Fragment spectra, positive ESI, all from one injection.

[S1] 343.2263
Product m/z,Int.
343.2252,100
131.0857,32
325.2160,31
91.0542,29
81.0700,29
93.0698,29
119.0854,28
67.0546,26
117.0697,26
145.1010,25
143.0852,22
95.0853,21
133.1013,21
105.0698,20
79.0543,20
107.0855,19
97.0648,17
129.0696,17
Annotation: Fragments: 325.2160 C22H29O2+, 131.0857 C10H11+, 91.0542 C7H7+, 81.0700 C6H9+. Ion formula C22H31O3+; adduct and structure open. Elutes at 420 s.

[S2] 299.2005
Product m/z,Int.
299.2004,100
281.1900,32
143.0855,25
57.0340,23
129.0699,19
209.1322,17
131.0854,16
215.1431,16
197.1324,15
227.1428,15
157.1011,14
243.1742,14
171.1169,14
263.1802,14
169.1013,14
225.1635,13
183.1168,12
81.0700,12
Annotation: Peaks explained: 281.1900 C20H25O+, 143.0855 C11H11+, 57.0340 C3H5O+. Ion formula C20H27O2+; adduct and structure open. Elutes at 427 s.

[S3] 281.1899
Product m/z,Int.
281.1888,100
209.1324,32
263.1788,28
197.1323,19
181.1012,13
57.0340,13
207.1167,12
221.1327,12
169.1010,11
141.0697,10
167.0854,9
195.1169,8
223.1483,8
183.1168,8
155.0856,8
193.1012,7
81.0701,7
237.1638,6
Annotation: Fragments: 263.1788 C20H23+, 209.1324 C16H17+. Ion formula C20H25O+; adduct and structure open. Elutes at 429 s.

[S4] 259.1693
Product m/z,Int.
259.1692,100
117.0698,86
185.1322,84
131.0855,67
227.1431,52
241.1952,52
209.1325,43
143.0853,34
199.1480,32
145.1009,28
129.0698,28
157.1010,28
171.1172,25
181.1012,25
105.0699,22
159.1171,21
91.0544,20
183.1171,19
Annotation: Fragment formulas: 227.1431 C16H19O+, 209.1325 C16H17+, 185.1322 C14H17+, 143.0853 C11H11+, 131.0855 C10H11+, 117.0698 C9H9+. Ion formula C17H23O2+; adduct and structure open. Elutes at 431 s.

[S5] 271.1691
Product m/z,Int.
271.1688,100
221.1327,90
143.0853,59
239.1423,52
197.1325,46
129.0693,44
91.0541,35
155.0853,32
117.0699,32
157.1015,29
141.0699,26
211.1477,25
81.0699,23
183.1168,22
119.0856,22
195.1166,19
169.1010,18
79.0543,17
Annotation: Peaks explained: 239.1423 C17H19O+, 221.1327 C17H17+, 197.1325 C15H17+, 143.0853 C11H11+. Ion formula C18H23O2+; adduct and structure open. Elutes at 435 s.

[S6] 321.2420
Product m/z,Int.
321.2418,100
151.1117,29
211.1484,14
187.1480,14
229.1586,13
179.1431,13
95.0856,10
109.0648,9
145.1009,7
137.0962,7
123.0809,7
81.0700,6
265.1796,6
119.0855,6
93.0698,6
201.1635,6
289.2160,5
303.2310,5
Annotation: Main product ions: 187.1480 C14H19+, 179.1431 C12H19O+, 151.1117 C10H15O+. Ion formula C20H33O3+; adduct and structure open. Elutes at 436 s.

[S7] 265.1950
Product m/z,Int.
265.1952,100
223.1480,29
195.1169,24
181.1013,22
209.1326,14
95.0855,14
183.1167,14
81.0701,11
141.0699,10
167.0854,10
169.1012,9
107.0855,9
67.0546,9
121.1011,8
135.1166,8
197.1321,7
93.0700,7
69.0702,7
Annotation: Fragments: 223.1480 C17H19+, 195.1169 C15H15+, 181.1013 C14H13+. Ion formula C20H25+; adduct and structure open. Elutes at 443 s.

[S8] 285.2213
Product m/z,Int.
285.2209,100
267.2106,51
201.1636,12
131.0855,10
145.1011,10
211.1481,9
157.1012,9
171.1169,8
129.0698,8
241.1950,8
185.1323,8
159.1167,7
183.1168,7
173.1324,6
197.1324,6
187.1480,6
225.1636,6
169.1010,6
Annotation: Fragment formulas: 267.2106 C20H27+, 211.1481 C16H19+, 201.1636 C15H21+, 157.1012 C12H13+, 145.1011 C11H13+, 131.0855 C10H11+. Ion formula C20H29O+; adduct and structure open. Likely class: Fatty Acyls. Elutes at 447 s.

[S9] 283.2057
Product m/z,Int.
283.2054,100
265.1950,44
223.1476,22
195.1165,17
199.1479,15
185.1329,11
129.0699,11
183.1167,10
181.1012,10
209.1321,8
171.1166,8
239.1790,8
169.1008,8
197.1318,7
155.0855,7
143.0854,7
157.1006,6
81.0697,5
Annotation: Main product ions: 265.1950 C20H25+, 223.1476 C17H19+, 195.1165 C15H15+. Ion formula C20H27O+; adduct and structure open. Elutes at 459 s.

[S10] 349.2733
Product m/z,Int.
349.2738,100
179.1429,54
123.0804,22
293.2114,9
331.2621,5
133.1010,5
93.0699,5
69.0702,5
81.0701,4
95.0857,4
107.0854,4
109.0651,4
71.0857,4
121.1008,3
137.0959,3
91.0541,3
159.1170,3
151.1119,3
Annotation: Fragments: 293.2114 C18H29O3+, 179.1429 C12H19O+, 123.0804 C8H11O+. Ion formula C22H37O3+; adduct and structure open. Elutes at 459 s.

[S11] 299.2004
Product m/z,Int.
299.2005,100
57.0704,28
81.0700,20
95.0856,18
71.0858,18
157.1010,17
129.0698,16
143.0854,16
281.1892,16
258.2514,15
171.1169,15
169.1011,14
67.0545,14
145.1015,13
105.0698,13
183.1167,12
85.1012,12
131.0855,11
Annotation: Main product ions: 95.0856 C7H11+, 81.0700 C6H9+, 71.0858 C5H11+, 57.0704 C4H9+. Ion formula C20H27O2+; adduct and structure open. Elutes at 460 s.

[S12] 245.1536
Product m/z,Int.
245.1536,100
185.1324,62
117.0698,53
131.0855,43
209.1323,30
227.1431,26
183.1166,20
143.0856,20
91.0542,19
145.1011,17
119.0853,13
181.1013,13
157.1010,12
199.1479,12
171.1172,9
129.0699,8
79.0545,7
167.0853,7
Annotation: Ion formula C16H21O2+; adduct and structure open. Elutes at 466 s.

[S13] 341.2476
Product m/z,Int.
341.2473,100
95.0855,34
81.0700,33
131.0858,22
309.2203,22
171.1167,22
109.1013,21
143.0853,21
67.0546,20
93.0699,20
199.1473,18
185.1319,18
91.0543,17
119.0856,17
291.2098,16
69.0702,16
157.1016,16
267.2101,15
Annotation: Peaks explained: 309.2203 C22H29O+, 131.0858 C10H11+, 95.0855 C7H11+, 81.0700 C6H9+. Ion formula C23H33O2+; adduct and structure open. Elutes at 474 s.

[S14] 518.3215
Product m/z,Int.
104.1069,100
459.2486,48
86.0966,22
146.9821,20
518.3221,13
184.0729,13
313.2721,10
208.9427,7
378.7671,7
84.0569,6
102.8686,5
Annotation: Peaks explained: 459.2486 C21H41NaO7P+, 104.1069 C5H14NO+, 86.0966 C5H12N+. Lipid LPC 16:0 (C24H50NO7P, [M+Na]+), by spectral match. (lysophosphatidylcholine). Elutes at 474 s.

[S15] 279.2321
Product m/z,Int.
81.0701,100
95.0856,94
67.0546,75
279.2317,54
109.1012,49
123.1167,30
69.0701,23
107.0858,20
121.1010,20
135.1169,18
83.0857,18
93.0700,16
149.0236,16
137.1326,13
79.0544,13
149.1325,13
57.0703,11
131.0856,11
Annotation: Main product ions: 109.1012 C8H13+, 95.0856 C7H11+, 81.0701 C6H9+, 67.0546 C5H7+. Ion formula C18H31O2+; adduct and structure open. Likely class: Fatty Acyls. Elutes at 476 s.

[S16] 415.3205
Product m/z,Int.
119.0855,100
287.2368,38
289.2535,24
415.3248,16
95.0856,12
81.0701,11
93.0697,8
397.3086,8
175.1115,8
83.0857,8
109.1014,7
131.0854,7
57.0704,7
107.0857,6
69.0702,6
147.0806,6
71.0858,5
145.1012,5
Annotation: Peaks explained: 289.2535 C20H33O+, 287.2368 C20H31O+, 119.0855 C9H11+, 95.0856 C7H11+. Ion formula C27H43O3+; adduct and structure open. Elutes at 479 s.

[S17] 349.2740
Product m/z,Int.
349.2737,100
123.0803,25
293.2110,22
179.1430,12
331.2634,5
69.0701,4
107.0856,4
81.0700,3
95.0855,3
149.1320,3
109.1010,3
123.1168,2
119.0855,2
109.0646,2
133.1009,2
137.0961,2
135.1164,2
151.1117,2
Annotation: Main product ions: 293.2110 C18H29O3+, 123.0803 C8H11O+. Ion formula C22H37O3+; adduct and structure open. Elutes at 482 s.

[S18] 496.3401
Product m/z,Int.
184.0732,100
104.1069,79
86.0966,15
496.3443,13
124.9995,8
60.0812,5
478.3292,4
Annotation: [M+H]+ of LPC 16:0, C24H50NO7P (rule-based lipid annotation). Branching and the place of the chain on the backbone are not determined. Elutes at 483 s.

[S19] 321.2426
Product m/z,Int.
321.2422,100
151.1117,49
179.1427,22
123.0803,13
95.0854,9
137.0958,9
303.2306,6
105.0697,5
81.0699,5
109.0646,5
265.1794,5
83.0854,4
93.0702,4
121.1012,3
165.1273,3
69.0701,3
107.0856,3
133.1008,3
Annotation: Peaks explained: 179.1427 C12H19O+, 151.1117 C10H15O+, 137.0958 C9H13O+, 123.0803 C8H11O+, 105.0697 C8H9+, 95.0854 C7H11+. Ion formula C20H33O3+; adduct and structure open. Elutes at 487 s.

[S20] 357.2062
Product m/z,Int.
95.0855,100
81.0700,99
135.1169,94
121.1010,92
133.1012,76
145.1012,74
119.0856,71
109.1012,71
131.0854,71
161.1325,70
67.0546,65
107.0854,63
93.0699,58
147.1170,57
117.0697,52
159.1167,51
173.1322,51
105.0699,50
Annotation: Fragment formulas: 95.0855 C7H11+, 81.0700 C6H9+. Best formula C22H28O4 as [M+H]+; not identified further. Elutes at 492 s.

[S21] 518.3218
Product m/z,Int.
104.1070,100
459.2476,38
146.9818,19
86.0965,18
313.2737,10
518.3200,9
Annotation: Main product ions: 459.2476 C21H41NaO7P+, 313.2737 C19H37O3+, 146.9818 C2H5NaO4P+, 104.1070 C5H14NO+, 86.0965 C5H12N+. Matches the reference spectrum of LPC 16:0: C24H50NO7P, ion [M+Na]+. Branching and the place of the chain on the backbone are not determined. Belongs to lysophosphatidylcholine. Elutes at 498 s.

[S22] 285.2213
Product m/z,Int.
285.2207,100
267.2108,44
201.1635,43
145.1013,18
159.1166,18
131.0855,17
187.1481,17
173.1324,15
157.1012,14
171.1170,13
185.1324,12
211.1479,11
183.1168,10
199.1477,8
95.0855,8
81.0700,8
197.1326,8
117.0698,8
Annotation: Assigned ions: 267.2108 C20H27+, 201.1635 C15H21+, 187.1481 C14H19+, 159.1166 C12H15+, 145.1013 C11H13+, 131.0855 C10H11+. Ion formula C20H29O+; adduct and structure open. Likely class: Fatty Acyls. Elutes at 500 s.

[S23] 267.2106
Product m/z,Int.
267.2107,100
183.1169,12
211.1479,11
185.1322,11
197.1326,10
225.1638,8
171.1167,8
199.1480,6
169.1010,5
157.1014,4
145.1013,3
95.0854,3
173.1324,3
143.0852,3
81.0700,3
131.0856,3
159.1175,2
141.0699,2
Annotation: Ion formula C20H27+; adduct and structure open. Elutes at 501 s.

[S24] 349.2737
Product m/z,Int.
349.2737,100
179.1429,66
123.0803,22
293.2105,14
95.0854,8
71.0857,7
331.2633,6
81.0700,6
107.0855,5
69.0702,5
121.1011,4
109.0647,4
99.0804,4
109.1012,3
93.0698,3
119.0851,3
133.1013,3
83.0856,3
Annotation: Assigned ions: 293.2105 C18H29O3+, 179.1429 C12H19O+, 123.0803 C8H11O+. Ion formula C22H37O3+; adduct and structure open. Elutes at 506 s.

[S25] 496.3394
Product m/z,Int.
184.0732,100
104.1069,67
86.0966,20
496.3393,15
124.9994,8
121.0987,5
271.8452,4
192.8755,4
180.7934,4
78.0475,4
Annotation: Assigned ions: 184.0732 C5H15NO4P+, 104.1069 C5H14NO+, 86.0966 C5H12N+. [M+H]+ of LPC 16:0, C24H50NO7P (rule-based lipid annotation). Branching and the place of the chain on the backbone are not determined. Elutes at 510 s.

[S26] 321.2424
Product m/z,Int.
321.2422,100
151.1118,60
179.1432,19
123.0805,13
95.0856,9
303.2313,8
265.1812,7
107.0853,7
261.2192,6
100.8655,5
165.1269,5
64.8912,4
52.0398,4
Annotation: Main product ions: 179.1432 C12H19O+, 151.1118 C10H15O+, 123.0805 C8H11O+, 95.0856 C7H11+. Ion formula C20H33O3+; adduct and structure open. Elutes at 510 s.

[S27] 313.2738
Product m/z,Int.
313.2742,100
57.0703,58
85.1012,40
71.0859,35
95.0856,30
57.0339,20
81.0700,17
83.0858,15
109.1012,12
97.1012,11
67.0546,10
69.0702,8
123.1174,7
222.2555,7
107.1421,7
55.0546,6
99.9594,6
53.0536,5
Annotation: Main product ions: 95.0856 C7H11+, 85.1012 C6H13+, 71.0859 C5H11+, 57.0703 C4H9+. Ion formula C19H37O3+; adduct and structure open. Likely class: Glycerolipids. Elutes at 512 s.

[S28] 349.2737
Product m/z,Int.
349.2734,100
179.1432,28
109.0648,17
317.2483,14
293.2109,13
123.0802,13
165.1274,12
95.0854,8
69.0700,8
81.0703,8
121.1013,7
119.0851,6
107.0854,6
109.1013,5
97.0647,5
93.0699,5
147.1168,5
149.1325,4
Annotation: Fragment formulas: 317.2483 C21H33O2+, 179.1432 C12H19O+, 109.0648 C7H9O+. Ion formula C22H37O3+; adduct and structure open. Elutes at 529 s.

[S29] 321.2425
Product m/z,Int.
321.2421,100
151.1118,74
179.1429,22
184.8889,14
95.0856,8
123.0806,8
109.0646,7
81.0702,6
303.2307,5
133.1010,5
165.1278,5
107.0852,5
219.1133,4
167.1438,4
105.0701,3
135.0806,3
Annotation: Peaks explained: 179.1429 C12H19O+, 151.1118 C10H15O+, 95.0856 C7H11+. Ion formula C20H33O3+; adduct and structure open. Elutes at 534 s.

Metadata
Source given for the study: environmental samples
Mass spectrometer: Q Exactive
Study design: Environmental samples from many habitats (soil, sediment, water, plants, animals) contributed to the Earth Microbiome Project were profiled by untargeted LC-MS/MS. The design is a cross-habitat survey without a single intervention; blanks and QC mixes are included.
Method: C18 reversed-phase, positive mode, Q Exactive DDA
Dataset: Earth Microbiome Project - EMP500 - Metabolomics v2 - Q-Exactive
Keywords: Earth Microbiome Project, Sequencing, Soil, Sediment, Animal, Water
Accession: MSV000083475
